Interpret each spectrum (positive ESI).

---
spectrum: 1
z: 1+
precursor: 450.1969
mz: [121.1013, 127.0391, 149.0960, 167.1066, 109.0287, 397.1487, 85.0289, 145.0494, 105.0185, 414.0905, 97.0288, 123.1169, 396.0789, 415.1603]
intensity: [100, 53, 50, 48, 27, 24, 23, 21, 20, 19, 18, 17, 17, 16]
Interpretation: Ion C19H32NO11+, likely [M+NH4]+ of C19H28O11; structure open. Observed at 287 s.
Peaks: 85.0289 C4H5O2+; 97.0288 C5H5O2+; 105.0185 C3H5O4+; 109.0287 C6H5O2+; 121.1013 C9H13+; 123.1169 C9H15+; 127.0391 C6H7O3+; 145.0494 C6H9O4+; 149.0960 C10H13O+; 167.1066 C10H15O2+; 397.1487 C19H25O9+ loss of 2 H2O + NH3; 415.1603 C19H27O10+ loss of H2O + NH3

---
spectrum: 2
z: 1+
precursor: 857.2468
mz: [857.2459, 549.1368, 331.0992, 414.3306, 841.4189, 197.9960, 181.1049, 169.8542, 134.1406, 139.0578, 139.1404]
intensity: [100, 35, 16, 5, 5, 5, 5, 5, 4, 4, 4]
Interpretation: Unassigned. Observed at 292 s.

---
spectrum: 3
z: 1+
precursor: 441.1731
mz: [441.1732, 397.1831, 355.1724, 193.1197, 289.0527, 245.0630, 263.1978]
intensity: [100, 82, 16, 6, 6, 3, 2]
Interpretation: Ion C19H30NaO10+, likely [M+Na]+ of C19H30O10; structure open. Observed at 292 s.
Peaks: 193.1197 C10H18NaO2+; 289.0527 C9H14NaO9+; 355.1724 C16H28NaO7+ loss of C3H2O3; 397.1831 C18H30NaO8+ loss of CO2; 441.1732 C19H30NaO10+ precursor

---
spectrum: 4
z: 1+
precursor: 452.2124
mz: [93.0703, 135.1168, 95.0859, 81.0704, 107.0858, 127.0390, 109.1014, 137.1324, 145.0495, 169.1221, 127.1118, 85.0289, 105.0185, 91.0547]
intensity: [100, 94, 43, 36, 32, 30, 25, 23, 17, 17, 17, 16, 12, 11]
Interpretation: Ion C19H34NO11+, likely [M+NH4]+ of C19H30O11; structure open. Observed at 296 s.
Peaks: 81.0704 C6H9+; 85.0289 C4H5O2+; 91.0547 C7H7+; 93.0703 C7H9+; 95.0859 C7H11+; 105.0185 C3H5O4+; 107.0858 C8H11+; 109.1014 C8H13+; 127.0390 C6H7O3+; 127.1118 C8H15O+; 135.1168 C10H15+; 137.1324 C10H17+; 145.0495 C6H9O4+; 169.1221 C10H17O2+

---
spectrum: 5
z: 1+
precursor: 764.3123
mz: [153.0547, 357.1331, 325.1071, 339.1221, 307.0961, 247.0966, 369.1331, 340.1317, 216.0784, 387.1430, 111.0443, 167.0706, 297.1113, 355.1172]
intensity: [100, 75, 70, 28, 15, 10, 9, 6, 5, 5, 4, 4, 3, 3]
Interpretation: Ion C37H50NO16+, likely [M+NH4]+ of C37H46O16; structure open. Class: 2-arylbenzofuran flavonoids. Observed at 298 s.
Candidates for C37H46O16 [M+NH4]+, with the chance of each: COc1cc(C(O)C(CO)Oc2c(OC)cc(C3Oc4c(OC)cc(C=CCO)cc4C3COC3OC(CO)C(O)C(O)C3O)cc2OC)ccc1O: 0.13; COc1cc(C(O)C(CO)Oc2c(OC)cc(C3Oc4c(OC)cc(C=CCO)cc4C3CO)cc2OC)ccc1OC1OC(CO)C(O)C(O)C1O (in silico): 0.03; none of these: 0.84
Peaks: 111.0443 C6H7O2+; 153.0547 C8H9O3+; 247.0966 C14H15O4+; 307.0961 C19H15O4+; 325.1071 C19H17O5+; 339.1221 C20H19O5+; 357.1331 C20H21O6+; 369.1331 C21H21O6+; 387.1430 C21H23O7+

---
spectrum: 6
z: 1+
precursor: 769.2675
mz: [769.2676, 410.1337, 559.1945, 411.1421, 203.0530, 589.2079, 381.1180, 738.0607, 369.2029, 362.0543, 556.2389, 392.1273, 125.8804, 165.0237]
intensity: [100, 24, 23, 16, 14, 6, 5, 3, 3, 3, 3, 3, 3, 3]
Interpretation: Ion C37H46NaO16+, likely [M+Na]+ of C37H46O16; structure open. Observed at 298 s.
Peaks: 203.0530 C6H12NaO6+; 369.2029 C21H30NaO4+; 410.1337 C21H23NaO7+•; 556.2389 C23H40O15+•; 559.1945 C30H32NaO9+; 589.2079 C31H34NaO10+; 769.2676 C37H46NaO16+ precursor

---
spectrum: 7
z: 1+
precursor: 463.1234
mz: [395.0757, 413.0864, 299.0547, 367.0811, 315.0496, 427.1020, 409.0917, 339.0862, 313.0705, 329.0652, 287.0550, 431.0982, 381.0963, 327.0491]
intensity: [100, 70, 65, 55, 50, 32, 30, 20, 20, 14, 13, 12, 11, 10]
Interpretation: The ion is C22H23O11+. Observed at 303 s.
Peaks: 287.0550 C15H11O6+; 299.0547 C16H11O6+; 313.0705 C17H13O6+; 315.0496 C16H11O7+; 327.0491 C17H11O7+; 329.0652 C17H13O7+; 339.0862 C19H15O6+; 367.0811 C20H15O7+ loss of C2H8O4; 381.0963 C21H17O7+ loss of CH6O4; 395.0757 C21H15O8+ loss of CH8O3; 409.0917 C22H17O8+ loss of 3 H2O; 413.0864 C21H17O9+ loss of CH6O2; 427.1020 C22H19O9+ loss of 2 H2O; 431.0982 C21H19O10+ loss of CH4O

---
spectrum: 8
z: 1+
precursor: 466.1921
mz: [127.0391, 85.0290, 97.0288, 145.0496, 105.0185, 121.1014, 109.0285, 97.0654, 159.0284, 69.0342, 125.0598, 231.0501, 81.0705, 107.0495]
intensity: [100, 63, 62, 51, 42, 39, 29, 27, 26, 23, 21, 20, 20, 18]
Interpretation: Ion C19H32NO12+, likely [M+NH4]+ of C19H28O12; structure open. Observed at 305 s.
Peaks: 69.0342 C4H5O+; 81.0705 C6H9+; 85.0290 C4H5O2+; 97.0288 C5H5O2+; 97.0654 C6H9O+; 105.0185 C3H5O4+; 107.0495 C7H7O+; 109.0285 C6H5O2+; 121.1014 C9H13+; 125.0598 C7H9O2+; 127.0391 C6H7O3+; 145.0496 C6H9O4+; 159.0284 C6H7O5+; 231.0501 C9H11O7+

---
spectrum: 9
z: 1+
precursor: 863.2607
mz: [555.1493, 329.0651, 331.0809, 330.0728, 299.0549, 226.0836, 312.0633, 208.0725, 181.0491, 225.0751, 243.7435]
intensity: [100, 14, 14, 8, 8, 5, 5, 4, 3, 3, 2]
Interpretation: No annotation. Observed at 306 s.

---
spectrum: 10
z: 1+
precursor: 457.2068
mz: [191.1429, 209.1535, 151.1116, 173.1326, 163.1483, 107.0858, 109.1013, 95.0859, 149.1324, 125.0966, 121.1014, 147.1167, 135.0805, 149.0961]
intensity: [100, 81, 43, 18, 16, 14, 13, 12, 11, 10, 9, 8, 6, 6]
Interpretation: Ion C22H33O10+, likely [M+H]+ of C22H32O10; structure open. Observed at 308 s.
Candidates for C22H32O10 [M+H]+, with the chance of each: CC1=CC(=O)CC(C)(C)C1C=CC(C)OC1OC(COC(=O)CC(=O)O)C(O)C(O)C1O (in silico): 0.14; none of these: 0.86
Peaks: 95.0859 C7H11+; 107.0858 C8H11+; 109.1013 C8H13+; 121.1014 C9H13+; 125.0966 C8H13O+; 135.0805 C9H11O+; 147.1167 C11H15+; 149.0961 C10H13O+; 149.1324 C11H17+; 151.1116 C10H15O+; 163.1483 C12H19+; 173.1326 C13H17+; 191.1429 C13H19O+; 209.1535 C13H21O2+

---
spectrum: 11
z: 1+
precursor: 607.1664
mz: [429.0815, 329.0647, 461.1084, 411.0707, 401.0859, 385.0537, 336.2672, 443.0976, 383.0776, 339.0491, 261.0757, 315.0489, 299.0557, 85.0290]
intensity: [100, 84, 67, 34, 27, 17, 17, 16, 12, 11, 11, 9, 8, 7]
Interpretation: Ion C28H31O15+, likely [M+H]+ of C28H30O15; structure open. Observed at 313 s.
Peaks: 85.0290 C4H5O2+; 261.0757 C14H13O5+; 299.0557 C16H11O6+; 315.0489 C16H11O7+; 329.0647 C17H13O7+; 339.0491 C18H11O7+; 383.0776 C20H15O8+; 401.0859 C20H17O9+; 411.0707 C21H15O9+; 429.0815 C21H17O10+; 443.0976 C22H19O10+; 461.1084 C22H21O11+

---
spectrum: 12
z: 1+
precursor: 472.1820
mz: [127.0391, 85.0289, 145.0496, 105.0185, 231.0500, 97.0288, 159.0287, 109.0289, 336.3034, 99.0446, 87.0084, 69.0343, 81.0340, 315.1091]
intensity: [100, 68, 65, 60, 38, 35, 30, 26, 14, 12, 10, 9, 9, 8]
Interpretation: Ion C21H30NO11+, likely [M+NH4]+ of C21H26O11; structure open. Observed at 341 s.
Peaks: 69.0343 C4H5O+; 81.0340 C5H5O+; 85.0289 C4H5O2+; 87.0084 C3H3O3+; 97.0288 C5H5O2+; 99.0446 C5H7O2+; 105.0185 C3H5O4+; 109.0289 C6H5O2+; 127.0391 C6H7O3+; 145.0496 C6H9O4+; 159.0287 C6H7O5+; 231.0500 C9H11O7+; 315.1091 C14H19O8+

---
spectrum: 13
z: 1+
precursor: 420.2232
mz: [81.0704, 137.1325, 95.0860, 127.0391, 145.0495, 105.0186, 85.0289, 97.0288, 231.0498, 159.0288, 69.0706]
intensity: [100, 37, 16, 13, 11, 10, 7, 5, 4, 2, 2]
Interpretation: Ion C19H34NO9+, likely [M+NH4]+ of C19H30O9; structure open. Observed at 373 s.
Candidates for C19H30O9 [M+NH4]+, with the chance of each: C=CC(C)(CCC=C(C)C)OC1OC(COC(=O)CC(=O)O)C(O)C(O)C1O: 0.44; CC(C)=CCCC(C)=CCOC1OC(COC(=O)CC(=O)O)C(O)C(O)C1O: 0.33; none of these: 0.23
Peaks: 81.0704 C6H9+; 85.0289 C4H5O2+; 95.0860 C7H11+; 97.0288 C5H5O2+; 105.0186 C3H5O4+; 127.0391 C6H7O3+; 137.1325 C10H17+; 145.0495 C6H9O4+; 231.0498 C9H11O7+

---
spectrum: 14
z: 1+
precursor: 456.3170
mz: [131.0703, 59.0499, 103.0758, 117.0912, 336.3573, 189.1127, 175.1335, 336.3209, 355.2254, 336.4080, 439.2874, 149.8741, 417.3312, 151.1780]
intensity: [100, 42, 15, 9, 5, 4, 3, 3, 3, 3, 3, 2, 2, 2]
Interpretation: Ion C21H46NO9+, likely [M+NH4]+ of C21H42O9; structure open. Class: Organooxygen compounds. Observed at 378 s.
Candidates for C21H42O9 [M+NH4]+, with the chance of each: CC(O)COC(C)COC(C)COC(C)COC(C)COC(C)COC(C)C(=O)O (in silico): 0.15; CC(O)COC(C)COC(C)COC(C)COC(C)COC(C)COCCC(=O)O: 0.05; none of these: 0.80
Peaks: 59.0499 C3H7O+; 103.0758 C5H11O2+; 117.0912 C6H13O2+; 131.0703 C6H11O3+; 189.1127 C9H17O4+

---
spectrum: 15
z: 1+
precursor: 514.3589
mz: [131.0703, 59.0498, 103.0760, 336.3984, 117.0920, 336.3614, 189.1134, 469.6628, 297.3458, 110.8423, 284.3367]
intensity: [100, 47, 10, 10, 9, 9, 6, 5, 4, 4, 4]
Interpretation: Ion C24H52NO10+, likely [M+NH4]+ of C24H48O10; structure open. Observed at 404 s.
Candidates for C24H48O10 [M+NH4]+, with the chance of each: CC(O)COC(C)COC(C)COC(C)COC(C)COC(C)COC(C)COC(C)C(=O)O (in silico): 0.16; CC(O)COC(C)COC(C)COC(C)C(=O)OC(C)COC(C)COC(C)COC(C)CO: 0.08; CC(O)COC(C)COC(C)COC(C)COC(C)COC(C)COC(C)COCCC(=O)O: 0.04; none of these: 0.72
Peaks: 59.0498 C3H7O+; 103.0760 C5H11O2+; 117.0920 C6H13O2+; 131.0703 C6H11O3+

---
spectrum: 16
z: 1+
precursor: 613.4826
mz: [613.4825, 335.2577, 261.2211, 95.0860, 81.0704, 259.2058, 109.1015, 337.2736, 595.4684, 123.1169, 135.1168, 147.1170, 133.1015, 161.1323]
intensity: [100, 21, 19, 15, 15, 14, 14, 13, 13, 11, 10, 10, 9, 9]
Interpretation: The ion is C39H65O5+. Class: Glycerolipids. Observed at 438 s.
Peaks: 81.0704 C6H9+; 95.0860 C7H11+; 109.1015 C8H13+; 123.1169 C9H15+; 133.1015 C10H13+; 135.1168 C10H15+; 147.1170 C11H15+; 161.1323 C12H17+; 259.2058 C18H27O+; 261.2211 C18H29O+; 335.2577 C21H35O3+; 337.2736 C21H37O3+; 613.4825 C39H65O5+ precursor

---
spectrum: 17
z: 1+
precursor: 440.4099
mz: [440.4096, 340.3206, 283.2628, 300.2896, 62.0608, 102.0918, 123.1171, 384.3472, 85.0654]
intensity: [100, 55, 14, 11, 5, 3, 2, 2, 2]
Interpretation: Ion C27H54NO3+, likely [M+H]+ of C27H53NO3; structure open. Class: Fatty Acyls. Observed at 452 s.
Candidates for C27H53NO3 [M+H]+, with the chance of each: CCCCCCCCCCCCCCCC(=O)OCCN1C(C)(C)CC(O)CC1(C)C (in silico): 0.20; none of these: 0.80
Peaks: 62.0608 C2H8NO+; 102.0918 C5H12NO+; 283.2628 C18H35O2+; 300.2896 C18H38NO2+; 340.3206 C21H42NO2+; 440.4096 C27H54NO3+ precursor

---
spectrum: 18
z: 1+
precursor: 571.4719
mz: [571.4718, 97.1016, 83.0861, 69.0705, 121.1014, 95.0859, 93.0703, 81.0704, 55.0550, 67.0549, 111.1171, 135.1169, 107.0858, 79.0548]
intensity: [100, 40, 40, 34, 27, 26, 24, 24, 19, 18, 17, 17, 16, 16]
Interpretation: The ion is C37H63O4+. Class: Glycerolipids. Observed at 454 s.
Peaks: 55.0550 C4H7+; 67.0549 C5H7+; 69.0705 C5H9+; 79.0548 C6H7+; 81.0704 C6H9+; 83.0861 C6H11+; 93.0703 C7H9+; 95.0859 C7H11+; 97.1016 C7H13+; 107.0858 C8H11+; 111.1171 C8H15+; 121.1014 C9H13+; 135.1169 C10H15+; 571.4718 C37H63O4+ precursor

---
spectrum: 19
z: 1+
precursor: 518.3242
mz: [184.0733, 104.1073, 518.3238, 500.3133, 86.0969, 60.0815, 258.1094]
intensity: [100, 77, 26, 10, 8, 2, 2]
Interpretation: Level 3: LPC 18:3 | C26H48NO7P | [M+H]+. Observed at 457 s.
Peaks: 86.0969 C5H12N+; 104.1073 C5H14NO+; 184.0733 C5H15NO4P+; 500.3133 C26H47NO6P+ loss of H2O; 518.3238 C26H49NO7P+ precursor

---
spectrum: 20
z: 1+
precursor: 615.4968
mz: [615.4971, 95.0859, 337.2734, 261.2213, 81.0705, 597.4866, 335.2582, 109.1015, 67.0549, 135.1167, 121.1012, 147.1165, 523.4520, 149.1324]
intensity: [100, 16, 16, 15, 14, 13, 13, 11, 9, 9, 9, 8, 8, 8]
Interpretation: Ion C39H67O5+, likely [M+H]+ of C39H66O5; structure open. Class: Glycerolipids. Observed at 477 s.
Peaks: 67.0549 C5H7+; 81.0705 C6H9+; 95.0859 C7H11+; 109.1015 C8H13+; 121.1012 C9H13+; 135.1167 C10H15+; 147.1165 C11H15+; 149.1324 C11H17+; 261.2213 C18H29O+; 335.2582 C21H35O3+; 337.2734 C21H37O3+; 523.4520 C36H59O2+ loss of C3H8O3; 597.4866 C39H65O4+ loss of H2O; 615.4971 C39H67O5+ precursor

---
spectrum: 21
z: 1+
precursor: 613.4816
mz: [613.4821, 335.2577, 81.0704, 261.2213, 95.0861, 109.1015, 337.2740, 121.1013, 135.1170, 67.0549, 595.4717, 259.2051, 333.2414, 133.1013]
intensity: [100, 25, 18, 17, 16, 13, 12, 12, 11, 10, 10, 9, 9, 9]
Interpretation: The ion is C39H65O5+. Class: Glycerolipids. Observed at 478 s.
Peaks: 67.0549 C5H7+; 81.0704 C6H9+; 95.0861 C7H11+; 109.1015 C8H13+; 121.1013 C9H13+; 133.1013 C10H13+; 135.1170 C10H15+; 259.2051 C18H27O+; 261.2213 C18H29O+; 333.2414 C21H33O3+; 335.2577 C21H35O3+; 337.2740 C21H37O3+; 595.4717 C39H63O4+ loss of H2O; 613.4821 C39H65O5+ precursor

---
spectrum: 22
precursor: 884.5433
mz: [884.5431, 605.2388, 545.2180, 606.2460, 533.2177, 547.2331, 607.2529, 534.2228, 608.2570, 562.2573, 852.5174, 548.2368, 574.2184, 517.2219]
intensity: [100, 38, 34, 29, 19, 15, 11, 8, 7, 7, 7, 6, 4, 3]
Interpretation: No annotation. Observed at 484 s.

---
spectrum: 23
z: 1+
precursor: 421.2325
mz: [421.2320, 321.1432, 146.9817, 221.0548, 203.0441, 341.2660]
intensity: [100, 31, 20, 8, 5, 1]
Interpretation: Ion C18H39NaO7P+, likely [M+Na]+ of C18H39O7P; structure open. Class: Organic phosphoric acids and derivatives. Observed at 492 s.
Candidates for C18H39O7P [M+Na]+, with the chance of each: Tri(butoxyethyl)phosphate, CCCCOCCOP(=O)(OCCOCCCC)OCCOCCCC: 0.17; none of these: 0.83
Peaks: 146.9817 C2H5NaO4P+; 203.0441 C6H13NaO4P+; 221.0548 C6H15NaO5P+; 321.1432 C12H27NaO6P+; 421.2320 C18H39NaO7P+ precursor

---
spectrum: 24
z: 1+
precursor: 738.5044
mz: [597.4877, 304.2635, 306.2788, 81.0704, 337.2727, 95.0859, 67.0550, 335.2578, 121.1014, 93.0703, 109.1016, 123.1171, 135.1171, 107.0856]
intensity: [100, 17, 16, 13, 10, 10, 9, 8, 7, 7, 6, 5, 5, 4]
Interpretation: Level 3: PE 36:5 | C41H72NO8P | [M+H]+. Observed at 494 s.
Peaks: 67.0550 C5H7+; 81.0704 C6H9+; 93.0703 C7H9+; 95.0859 C7H11+; 107.0856 C8H11+; 109.1016 C8H13+; 121.1014 C9H13+; 123.1171 C9H15+; 135.1171 C10H15+; 304.2635 C20H34NO+; 306.2788 C20H36NO+; 335.2578 C21H35O3+; 337.2727 C21H37O3+; 597.4877 C39H65O4+

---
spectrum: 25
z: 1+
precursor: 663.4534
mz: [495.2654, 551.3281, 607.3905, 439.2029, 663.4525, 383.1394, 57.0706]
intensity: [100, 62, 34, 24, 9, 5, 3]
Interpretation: Putatively Tris(2,4-di-tert-butylphenyl)phosphate (C42H63O4P, [M+H]+): CC(C)(C)c1ccc(OP(=O)(Oc2ccc(C(C)(C)C)cc2C(C)(C)C)Oc2ccc(C(C)(C)C)cc2C(C)(C)C)c(C(C)(C)C)c1. Belongs to Organic phosphoric acids and derivatives. Observed at 498 s.
Peaks: 383.1394 C22H24O4P+; 439.2029 C26H32O4P+; 495.2654 C30H40O4P+; 551.3281 C34H48O4P+; 607.3905 C38H56O4P+ loss of C4H8; 663.4525 C42H64O4P+ precursor

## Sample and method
Source: Cymbopogon citratus
Acquired on: Orbitrap Fusion
Study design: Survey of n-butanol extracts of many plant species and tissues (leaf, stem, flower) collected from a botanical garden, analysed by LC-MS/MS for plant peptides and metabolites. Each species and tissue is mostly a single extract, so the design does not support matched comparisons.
Material: leaf
Setting: botanical garden, adult live plants
Title: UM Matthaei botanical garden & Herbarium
Keywords: Plant peptides
